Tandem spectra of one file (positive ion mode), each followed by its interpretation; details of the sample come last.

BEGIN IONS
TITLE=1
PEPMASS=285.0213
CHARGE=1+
108.0444 999 C6H6NO+
92.0501 472 C6H6N+ from *c1ccc(N)cc1
156.0112 419 C6H6NO2S+ from *S(=O)(=O)c1ccc(N)cc1
130.0163 116 C4H5ClN3+ from *Nc1ccc(Cl)nn1
109.0469 82
157.0152 50
132.0138 38
93.0526 31
110.0592 24 C6H8NO+
80.0493 22 C5H6N+
END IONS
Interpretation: Neutral formula C10H9ClN4O2S ([M+H]+); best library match Sulfachloropyridazine, SMILES Nc1ccc(S(=O)(=O)Nc2ccc(Cl)nn2)cc1. Isomers are not excluded. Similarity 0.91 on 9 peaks. Retention 195 s.

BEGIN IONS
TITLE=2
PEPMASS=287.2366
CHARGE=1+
287.2347 999 precursor
95.0860 347 C7H11+
135.0814 341 C9H11O+
165.1255 289
269.2249 280 C20H29+ (loss of H2O)
187.1438 276
107.0871 244 C8H11+
109.1019 230 C8H13+
175.1475 209 C13H19+
179.1414 200 C12H19O+
121.0993 197
135.1162 197 C10H15+
231.1692 194
159.1137 192
119.0861 191 C9H11+
157.1022 191 C12H13+
105.0703 186 C8H9+
203.1472 172
131.0871 165 C10H11+
285.2266 164
171.1158 161 C13H15+
199.1461 156 C15H19+ (loss of C5H12O)
245.1945 156
161.1316 150 C12H17+
145.0966 149
227.1777 147 C17H23+ (loss of C3H8O)
137.0939 146
91.0555 145 C7H7+
151.1123 145 C10H15O+
163.1156 137
213.1645 137 C16H21+ (loss of C4H10O)
205.1487 136
201.1222 134
129.0700 130 C10H9+
219.1767 127 C15H23O+ (loss of C5H8)
214.1643 126
END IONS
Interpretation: Ion formula C20H31O+; adduct and structure open. Retention 501 s.
Chance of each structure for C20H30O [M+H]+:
- CC12CCC3C(CCC4CC5CC5CC43C)C1CCC2=O, p=14%
- C=C1CC23CCC4C(CCCC4(C)C=O)C2CCC1(C)C3, p=5%
- Kaurenal, C=C1CC23CCC4C(C)(C=O)CCCC4(C)C2CCC1C3, p=4%
- other, p=77%

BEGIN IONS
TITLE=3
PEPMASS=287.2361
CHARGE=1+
287.2365 999 precursor
143.0857 409 C11H11+
109.0995 392 C8H13+
259.2093 383
269.2238 347 C20H29+ (loss of H2O)
93.0705 279 C7H9+
105.0712 271 C8H9+
135.1155 260 C10H15+
121.0970 221
189.1266 221 C13H17O+ (loss of C7H14)
285.2191 220
107.0835 215
179.1368 215
203.1358 212
151.1125 209 C10H15O+
133.1029 208 C10H13+
157.1032 206
183.1156 183
189.1657 181 C14H21+ (loss of C6H10O)
201.1672 180
123.1151 167 C9H15+
149.1285 155
161.0957 155 C11H13O+
227.1809 153 C17H23+ (loss of C3H8O)
185.1314 150 C14H17+
165.1293 149 C11H17O+
186.1343 149
229.1894 144
170.1017 136
199.1484 133 C15H19+ (loss of C5H12O)
218.2047 130
129.0743 129
123.0901 127
145.0986 124
158.1127 121
144.0936 119
END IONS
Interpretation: Ion formula C20H31O+; adduct and structure open. Retention 500 s.

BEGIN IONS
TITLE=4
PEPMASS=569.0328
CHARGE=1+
156.0112 999
285.0199 571
287.0153 136
286.0220 103
108.0441 69 C6H6NO+
157.0134 50
158.0072 50
130.0182 42
92.0491 38
END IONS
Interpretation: Ion formula C20H19Cl2N8O4S2+; adduct and structure open. Likely class: Benzene and substituted derivatives. Retention 196 s.

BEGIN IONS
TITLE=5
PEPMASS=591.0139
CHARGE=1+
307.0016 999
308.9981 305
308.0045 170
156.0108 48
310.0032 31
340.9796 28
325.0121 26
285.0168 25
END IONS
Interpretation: Ion formula C20H18Cl2N8NaO4S2+; adduct and structure open. Likely class: Benzene and substituted derivatives. Retention 195 s.

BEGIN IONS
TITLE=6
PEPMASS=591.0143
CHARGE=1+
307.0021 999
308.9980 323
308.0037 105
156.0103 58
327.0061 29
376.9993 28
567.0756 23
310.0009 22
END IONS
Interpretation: Ion formula C20H18Cl2N8NaO4S2+; adduct and structure open. Retention 194 s.

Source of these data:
MS platform: maXis
Run type: blank
Study: Cave Bacteria Metabolic Profiling
Accession: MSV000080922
